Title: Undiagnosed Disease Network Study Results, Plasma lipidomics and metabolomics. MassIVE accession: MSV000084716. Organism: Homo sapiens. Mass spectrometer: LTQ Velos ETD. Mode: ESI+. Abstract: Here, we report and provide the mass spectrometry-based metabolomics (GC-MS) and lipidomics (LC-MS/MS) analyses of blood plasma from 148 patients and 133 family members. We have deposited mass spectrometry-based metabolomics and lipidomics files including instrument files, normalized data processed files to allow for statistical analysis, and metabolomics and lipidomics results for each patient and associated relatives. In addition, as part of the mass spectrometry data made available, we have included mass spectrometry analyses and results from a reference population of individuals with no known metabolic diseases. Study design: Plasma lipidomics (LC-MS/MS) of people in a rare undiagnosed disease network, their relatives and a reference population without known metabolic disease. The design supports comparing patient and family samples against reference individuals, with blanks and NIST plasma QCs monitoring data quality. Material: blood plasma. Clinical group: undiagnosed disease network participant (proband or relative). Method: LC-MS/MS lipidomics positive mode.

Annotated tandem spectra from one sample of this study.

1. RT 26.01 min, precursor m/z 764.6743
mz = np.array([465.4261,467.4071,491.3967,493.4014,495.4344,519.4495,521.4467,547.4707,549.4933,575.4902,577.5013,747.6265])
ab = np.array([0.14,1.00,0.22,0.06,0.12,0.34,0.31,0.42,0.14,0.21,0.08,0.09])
assignment = ["","C29H55O4+","C30H53NO4+•","","","","C32H59NO4+•","C35H63O4+","","C36H65NO4+•","",""]
ID: The ion is C47H90NO6+. Likely class: Glycerolipids. (p = 1.00)

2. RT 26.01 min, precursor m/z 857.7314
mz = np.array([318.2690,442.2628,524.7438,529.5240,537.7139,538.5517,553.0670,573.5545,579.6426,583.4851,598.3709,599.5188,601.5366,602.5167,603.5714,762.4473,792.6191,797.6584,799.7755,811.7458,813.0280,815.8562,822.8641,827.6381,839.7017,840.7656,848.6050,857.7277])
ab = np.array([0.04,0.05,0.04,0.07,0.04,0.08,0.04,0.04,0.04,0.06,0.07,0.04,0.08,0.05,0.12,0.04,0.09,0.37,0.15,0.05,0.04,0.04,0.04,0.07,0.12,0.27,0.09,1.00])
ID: No annotation.

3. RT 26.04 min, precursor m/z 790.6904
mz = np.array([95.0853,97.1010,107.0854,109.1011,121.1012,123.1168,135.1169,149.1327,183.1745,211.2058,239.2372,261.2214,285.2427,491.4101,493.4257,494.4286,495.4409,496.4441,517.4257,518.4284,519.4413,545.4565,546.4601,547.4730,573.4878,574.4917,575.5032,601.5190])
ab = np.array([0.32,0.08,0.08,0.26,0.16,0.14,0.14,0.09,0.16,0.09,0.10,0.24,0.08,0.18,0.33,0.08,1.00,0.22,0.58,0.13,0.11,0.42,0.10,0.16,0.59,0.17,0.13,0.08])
assignment = ["C7H11+","C7H13+","C8H11+","C8H13+","C9H13+","C9H15+","C10H15+","C11H17+","C12H23O+","C14H27O+","C16H31O+","C18H29O+","C17H33O3+","C31H55O4+","C31H57O4+","","C31H59O4+","","C33H57O4+","","C33H59O4+","C35H61O4+","","C35H63O4+","C37H65O4+","","C37H67O4+","C39H69O4+"]
ID: triacylglycerol; TG 46:3; C49H88O6; [M+NH4]+.

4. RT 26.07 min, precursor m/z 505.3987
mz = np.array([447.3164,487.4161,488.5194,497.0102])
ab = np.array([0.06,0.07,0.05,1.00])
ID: Unknown.

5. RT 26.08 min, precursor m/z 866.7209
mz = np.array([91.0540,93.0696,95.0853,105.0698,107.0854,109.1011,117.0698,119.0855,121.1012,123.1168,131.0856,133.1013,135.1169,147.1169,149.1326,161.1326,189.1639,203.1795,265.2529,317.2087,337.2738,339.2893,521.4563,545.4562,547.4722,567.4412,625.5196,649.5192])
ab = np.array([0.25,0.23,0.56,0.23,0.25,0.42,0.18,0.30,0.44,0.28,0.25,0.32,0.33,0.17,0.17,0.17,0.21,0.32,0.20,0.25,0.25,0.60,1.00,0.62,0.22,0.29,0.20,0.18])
assignment = ["C7H7+","C7H9+","C7H11+","C8H9+","C8H11+","C8H13+","C9H9+","C9H11+","C9H13+","C9H15+","C10H11+","C10H13+","C10H15+","C11H15+","C11H17+","C12H17+","C14H21+","C15H23+","C18H33O+","","C21H37O3+","C21H39O3+","C33H61O4+","C35H61O4+","C35H63O4+","C37H59O4+","C41H69O4+","C43H69O4+"]
ID: [M+NH4]+ of TG 52:7, C55H92O6 (rule-based lipid annotation).

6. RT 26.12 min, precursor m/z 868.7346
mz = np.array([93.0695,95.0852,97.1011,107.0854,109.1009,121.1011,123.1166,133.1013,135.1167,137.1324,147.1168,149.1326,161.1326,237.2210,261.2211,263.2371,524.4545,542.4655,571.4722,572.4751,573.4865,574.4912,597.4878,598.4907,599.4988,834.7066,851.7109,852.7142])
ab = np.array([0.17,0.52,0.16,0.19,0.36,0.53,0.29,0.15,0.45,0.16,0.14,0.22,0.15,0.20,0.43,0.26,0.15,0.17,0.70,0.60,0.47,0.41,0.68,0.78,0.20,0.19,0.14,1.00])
assignment = ["C7H9+","C7H11+","C7H13+","C8H11+","C8H13+","C9H13+","C9H15+","C10H13+","C10H15+","C10H17+","C11H15+","C11H17+","C12H17+","C16H29O+","C18H29O+","C18H31O+","","","C37H63O4+","","C37H65O4+","","C39H65O4+","","","C55H94O5+•","C55H95O6+ loss of NH3",""]
ID: triacylglycerol; TG 52:6; C55H94O6; [M+NH4]+.

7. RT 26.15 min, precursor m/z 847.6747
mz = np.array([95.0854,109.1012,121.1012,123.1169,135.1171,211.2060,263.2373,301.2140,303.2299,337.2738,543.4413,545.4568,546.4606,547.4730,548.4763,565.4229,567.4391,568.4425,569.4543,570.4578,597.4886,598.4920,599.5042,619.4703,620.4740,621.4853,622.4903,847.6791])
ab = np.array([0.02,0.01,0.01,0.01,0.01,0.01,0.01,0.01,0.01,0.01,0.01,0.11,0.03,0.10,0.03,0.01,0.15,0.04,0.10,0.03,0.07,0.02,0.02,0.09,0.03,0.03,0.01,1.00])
assignment = ["C7H11+","C8H13+","C9H13+","C9H15+","C10H15+","C14H27O+","C18H31O+","C18H30NaO2+","C18H32NaO2+","C21H37O3+","","","","C35H63O4+","","","","","","","","","","C39H64NaO4+","","","","C53H92NaO6+ precursor"]
ID: Likely formula C53H92O6 ([M+Na]+, ion C53H92NaO6+). (p = 0.98)

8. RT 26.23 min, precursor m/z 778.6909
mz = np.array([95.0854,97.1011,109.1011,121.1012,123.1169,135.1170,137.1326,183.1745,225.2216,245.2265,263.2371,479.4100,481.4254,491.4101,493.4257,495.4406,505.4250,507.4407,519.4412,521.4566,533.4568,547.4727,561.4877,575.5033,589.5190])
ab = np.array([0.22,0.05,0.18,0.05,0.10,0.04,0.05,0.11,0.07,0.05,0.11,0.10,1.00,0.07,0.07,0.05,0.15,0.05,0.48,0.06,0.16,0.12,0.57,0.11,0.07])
assignment = ["C7H11+","C7H13+","C8H13+","C9H13+","C9H15+","C10H15+","C10H17+","C12H23O+","C15H29O+","C18H29+","C18H31O+","C30H55O4+","C30H57O4+","C31H55O4+","C31H57O4+","C31H59O4+","C32H57O4+","C32H59O4+","C33H59O4+","C33H61O4+","C34H61O4+","C35H63O4+","C36H65O4+","C37H67O4+","C38H69O4+"]
ID: [M+NH4]+ of TG 45:2, C48H88O6 (rule-based lipid annotation).

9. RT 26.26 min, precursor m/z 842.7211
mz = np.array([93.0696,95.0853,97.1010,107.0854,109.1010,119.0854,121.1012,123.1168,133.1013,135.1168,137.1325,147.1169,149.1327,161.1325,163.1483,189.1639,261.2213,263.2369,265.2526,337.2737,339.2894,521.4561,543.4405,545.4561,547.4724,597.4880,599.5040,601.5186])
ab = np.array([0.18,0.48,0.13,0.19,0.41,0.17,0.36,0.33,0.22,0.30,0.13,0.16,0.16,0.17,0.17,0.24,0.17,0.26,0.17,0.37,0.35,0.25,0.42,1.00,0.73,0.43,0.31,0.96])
assignment = ["C7H9+","C7H11+","C7H13+","C8H11+","C8H13+","C9H11+","C9H13+","C9H15+","C10H13+","C10H15+","C10H17+","C11H15+","C11H17+","C12H17+","C12H19+","C14H21+","C18H29O+","C18H31O+","C18H33O+","C21H37O3+","C21H39O3+","C33H61O4+","C35H59O4+","C35H61O4+","C35H63O4+","C39H65O4+","C39H67O4+","C39H69O4+"]
ID: [M+NH4]+ of TG 50:5, C53H92O6 (rule-based lipid annotation).

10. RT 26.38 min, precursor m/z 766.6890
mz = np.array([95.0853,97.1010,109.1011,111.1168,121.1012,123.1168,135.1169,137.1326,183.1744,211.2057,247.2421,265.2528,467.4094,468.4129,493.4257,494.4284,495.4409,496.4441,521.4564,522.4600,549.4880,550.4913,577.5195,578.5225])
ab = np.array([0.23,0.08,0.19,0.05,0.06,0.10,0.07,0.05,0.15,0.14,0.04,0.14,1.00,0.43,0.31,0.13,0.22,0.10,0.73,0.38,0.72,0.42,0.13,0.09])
assignment = ["C7H11+","C7H13+","C8H13+","C8H15+","C9H13+","C9H15+","C10H15+","C10H17+","C12H23O+","C14H27O+","C18H31+","C18H33O+","C29H55O4+","","C31H57O4+","","C31H59O4+","","C33H61O4+","","C35H65O4+","","C37H69O4+",""]
ID: [M+NH4]+ of TG 44:1, C47H88O6 (rule-based lipid annotation).

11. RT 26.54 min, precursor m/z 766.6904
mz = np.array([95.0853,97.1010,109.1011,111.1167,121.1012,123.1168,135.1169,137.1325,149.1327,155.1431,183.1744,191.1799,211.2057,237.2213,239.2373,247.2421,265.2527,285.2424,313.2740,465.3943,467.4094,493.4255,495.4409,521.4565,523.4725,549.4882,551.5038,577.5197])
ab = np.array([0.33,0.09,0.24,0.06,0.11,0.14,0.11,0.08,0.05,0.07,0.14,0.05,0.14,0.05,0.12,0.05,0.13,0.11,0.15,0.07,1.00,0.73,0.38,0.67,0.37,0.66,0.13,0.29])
assignment = ["C7H11+","C7H13+","C8H13+","C8H15+","C9H13+","C9H15+","C10H15+","C10H17+","C11H17+","C10H19O+","C12H23O+","C14H23+","C14H27O+","C16H29O+","C16H31O+","C18H31+","C18H33O+","C17H33O3+","C19H37O3+","C29H53O4+","C29H55O4+","C31H57O4+","C31H59O4+","C33H61O4+","C33H63O4+","C35H65O4+","C35H67O4+","C37H69O4+"]
ID: [M+NH4]+ of TG 44:1, C47H88O6 (rule-based lipid annotation).

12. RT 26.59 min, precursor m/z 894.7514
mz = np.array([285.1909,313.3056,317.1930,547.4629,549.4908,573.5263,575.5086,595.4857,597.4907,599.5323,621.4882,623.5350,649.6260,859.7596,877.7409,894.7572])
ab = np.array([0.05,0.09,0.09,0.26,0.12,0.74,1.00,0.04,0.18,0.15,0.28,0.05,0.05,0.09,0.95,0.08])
assignment = ["","","","","","C38H69O3+","C40H65NO+•","","C39H65O4+","","C41H65O4+","","C46H81O+","","","C57H100NO6+ precursor"]
ID: The ion is C57H100NO6+. Likely class: Glycerolipids. (p = 0.98)

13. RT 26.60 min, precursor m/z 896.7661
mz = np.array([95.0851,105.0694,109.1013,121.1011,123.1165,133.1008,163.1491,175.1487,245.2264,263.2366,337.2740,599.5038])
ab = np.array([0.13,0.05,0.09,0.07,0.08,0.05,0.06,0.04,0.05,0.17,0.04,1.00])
assignment = ["C7H11+","C8H9+","C8H13+","C9H13+","C9H15+","C10H13+","C12H19+","C13H19+","C18H29+","C18H31O+","C21H37O3+","C39H67O4+"]
ID: Level 3: TG 54:6 | C57H98O6 | [M+NH4]+.

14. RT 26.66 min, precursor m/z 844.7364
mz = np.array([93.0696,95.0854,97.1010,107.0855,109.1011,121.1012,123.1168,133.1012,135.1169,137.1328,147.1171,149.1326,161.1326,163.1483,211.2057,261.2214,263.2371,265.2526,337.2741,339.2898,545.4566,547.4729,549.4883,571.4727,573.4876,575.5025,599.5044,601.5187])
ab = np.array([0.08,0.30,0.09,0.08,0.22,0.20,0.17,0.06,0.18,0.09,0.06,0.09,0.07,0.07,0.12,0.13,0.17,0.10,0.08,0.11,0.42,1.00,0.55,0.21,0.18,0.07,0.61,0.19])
assignment = ["C7H9+","C7H11+","C7H13+","C8H11+","C8H13+","C9H13+","C9H15+","C10H13+","C10H15+","C10H17+","C11H15+","C11H17+","C12H17+","C12H19+","C14H27O+","C18H29O+","C18H31O+","C18H33O+","C21H37O3+","C21H39O3+","C35H61O4+","C35H63O4+","C35H65O4+","C37H63O4+","C37H65O4+","C37H67O4+","C39H67O4+","C39H69O4+"]
ID: [M+NH4]+ of TG 50:4, C53H94O6 (rule-based lipid annotation).

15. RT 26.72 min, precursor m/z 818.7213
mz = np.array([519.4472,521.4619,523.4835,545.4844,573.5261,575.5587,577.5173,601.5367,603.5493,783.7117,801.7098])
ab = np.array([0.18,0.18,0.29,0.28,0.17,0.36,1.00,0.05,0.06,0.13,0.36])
assignment = ["","","","","C38H69O3+","","C37H69O4+","","","C51H93NO4+•",""]
ID: Tentative composition C51H96NO6+.

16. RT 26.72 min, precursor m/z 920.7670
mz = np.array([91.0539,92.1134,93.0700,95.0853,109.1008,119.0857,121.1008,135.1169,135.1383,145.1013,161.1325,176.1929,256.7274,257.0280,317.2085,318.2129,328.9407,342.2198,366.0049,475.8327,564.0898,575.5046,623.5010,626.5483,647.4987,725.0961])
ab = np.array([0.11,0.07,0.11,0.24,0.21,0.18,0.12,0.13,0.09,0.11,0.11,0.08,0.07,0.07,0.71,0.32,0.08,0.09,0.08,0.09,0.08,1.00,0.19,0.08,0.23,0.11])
assignment = ["C7H7+","","C7H9+","C7H11+","C8H13+","C9H11+","C9H13+","C10H15+","","C11H13+","C12H17+","","","","","","","","","","","C37H67O4+","C41H67O4+","","",""]
ID: [M+NH4]+ of TG 56:8, C59H98O6 (rule-based lipid annotation).

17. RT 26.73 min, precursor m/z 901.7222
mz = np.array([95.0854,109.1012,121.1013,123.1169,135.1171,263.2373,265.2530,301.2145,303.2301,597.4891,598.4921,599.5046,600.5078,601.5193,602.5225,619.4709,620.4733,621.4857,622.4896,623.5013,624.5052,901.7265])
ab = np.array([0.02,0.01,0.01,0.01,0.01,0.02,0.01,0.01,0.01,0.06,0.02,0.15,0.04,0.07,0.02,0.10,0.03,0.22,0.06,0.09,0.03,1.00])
assignment = ["C7H11+","C8H13+","C9H13+","C9H15+","C10H15+","C18H31O+","C18H33O+","C18H30NaO2+","C18H32NaO2+","C39H65O4+","","C39H67O4+","","","","","","","","","","C57H98NaO6+ precursor"]
ID: Likely formula C57H98O6 ([M+Na]+, ion C57H98NaO6+). Likely class: Glycerolipids. (p = 0.98)

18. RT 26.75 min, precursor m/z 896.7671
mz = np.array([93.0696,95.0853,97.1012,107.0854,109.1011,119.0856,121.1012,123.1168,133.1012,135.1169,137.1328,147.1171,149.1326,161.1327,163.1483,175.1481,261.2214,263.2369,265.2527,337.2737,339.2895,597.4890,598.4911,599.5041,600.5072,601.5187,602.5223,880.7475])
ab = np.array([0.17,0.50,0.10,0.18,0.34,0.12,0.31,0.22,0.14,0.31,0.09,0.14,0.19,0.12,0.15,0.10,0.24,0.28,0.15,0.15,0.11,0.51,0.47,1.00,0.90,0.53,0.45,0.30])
assignment = ["C7H9+","C7H11+","C7H13+","C8H11+","C8H13+","C9H11+","C9H13+","C9H15+","C10H13+","C10H15+","C10H17+","C11H15+","C11H17+","C12H17+","C12H19+","C13H19+","C18H29O+","C18H31O+","C18H33O+","C21H37O3+","C21H39O3+","C39H65O4+","","C39H67O4+","","C39H69O4+","","C57H100O6+•"]
ID: Level 3: TG 54:6 | C57H98O6 | [M+NH4]+.

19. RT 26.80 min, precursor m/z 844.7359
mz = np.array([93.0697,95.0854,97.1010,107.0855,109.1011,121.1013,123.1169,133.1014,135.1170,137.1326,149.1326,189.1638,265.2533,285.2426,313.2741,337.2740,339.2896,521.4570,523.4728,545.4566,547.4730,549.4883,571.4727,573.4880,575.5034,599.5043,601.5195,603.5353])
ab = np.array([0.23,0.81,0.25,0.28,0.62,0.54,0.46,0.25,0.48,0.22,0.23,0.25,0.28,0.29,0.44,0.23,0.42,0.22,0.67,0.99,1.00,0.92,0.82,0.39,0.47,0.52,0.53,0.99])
assignment = ["C7H9+","C7H11+","C7H13+","C8H11+","C8H13+","C9H13+","C9H15+","C10H13+","C10H15+","C10H17+","C11H17+","C14H21+","C18H33O+","C17H33O3+","C19H37O3+","C21H37O3+","C21H39O3+","C33H61O4+","C33H63O4+","C35H61O4+","C35H63O4+","C35H65O4+","C37H63O4+","C37H65O4+","C37H67O4+","C39H67O4+","C39H69O4+","C39H71O4+"]
ID: [M+NH4]+ of TG 50:4, C53H94O6 (rule-based lipid annotation).

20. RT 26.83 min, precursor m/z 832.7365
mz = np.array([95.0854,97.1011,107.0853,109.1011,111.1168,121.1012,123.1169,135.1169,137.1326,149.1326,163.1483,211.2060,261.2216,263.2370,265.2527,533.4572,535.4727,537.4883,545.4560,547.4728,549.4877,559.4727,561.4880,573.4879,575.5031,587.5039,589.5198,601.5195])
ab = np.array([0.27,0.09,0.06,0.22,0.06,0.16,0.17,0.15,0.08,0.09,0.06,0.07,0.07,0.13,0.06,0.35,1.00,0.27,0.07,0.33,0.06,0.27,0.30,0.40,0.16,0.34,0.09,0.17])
assignment = ["C7H11+","C7H13+","C8H11+","C8H13+","C8H15+","C9H13+","C9H15+","C10H15+","C10H17+","C11H17+","C12H19+","C14H27O+","C18H29O+","C18H31O+","C18H33O+","C34H61O4+","C34H63O4+","C34H65O4+","C35H61O4+","C35H63O4+","C35H65O4+","C36H63O4+","C36H65O4+","C37H65O4+","C37H67O4+","C38H67O4+","C38H69O4+","C39H69O4+"]
ID: triacylglycerol; TG 49:3; C52H94O6; [M+NH4]+.

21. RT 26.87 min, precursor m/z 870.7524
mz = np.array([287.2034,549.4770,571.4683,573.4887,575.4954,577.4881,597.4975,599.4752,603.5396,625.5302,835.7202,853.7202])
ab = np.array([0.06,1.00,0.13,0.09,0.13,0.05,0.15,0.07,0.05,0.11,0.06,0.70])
assignment = ["","C34H63NO4+•","","C37H65O4+","","","","","","","C55H95O5+ loss of H2O + NH3",""]
ID: The ion is C55H100NO6+. (p = 0.91)

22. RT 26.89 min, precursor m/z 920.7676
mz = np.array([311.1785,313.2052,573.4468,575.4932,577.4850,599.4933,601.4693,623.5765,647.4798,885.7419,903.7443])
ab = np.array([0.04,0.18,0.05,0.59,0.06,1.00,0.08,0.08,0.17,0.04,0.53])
assignment = ["C24H23+","C20H27NO2+•","","C36H65NO4+•","","C38H65NO4+•","","C43H75O2+","","","C59H99O6+ loss of NH3"]
ID: The ion is C59H102NO6+. Likely class: Glycerolipids. (p = 1.00)
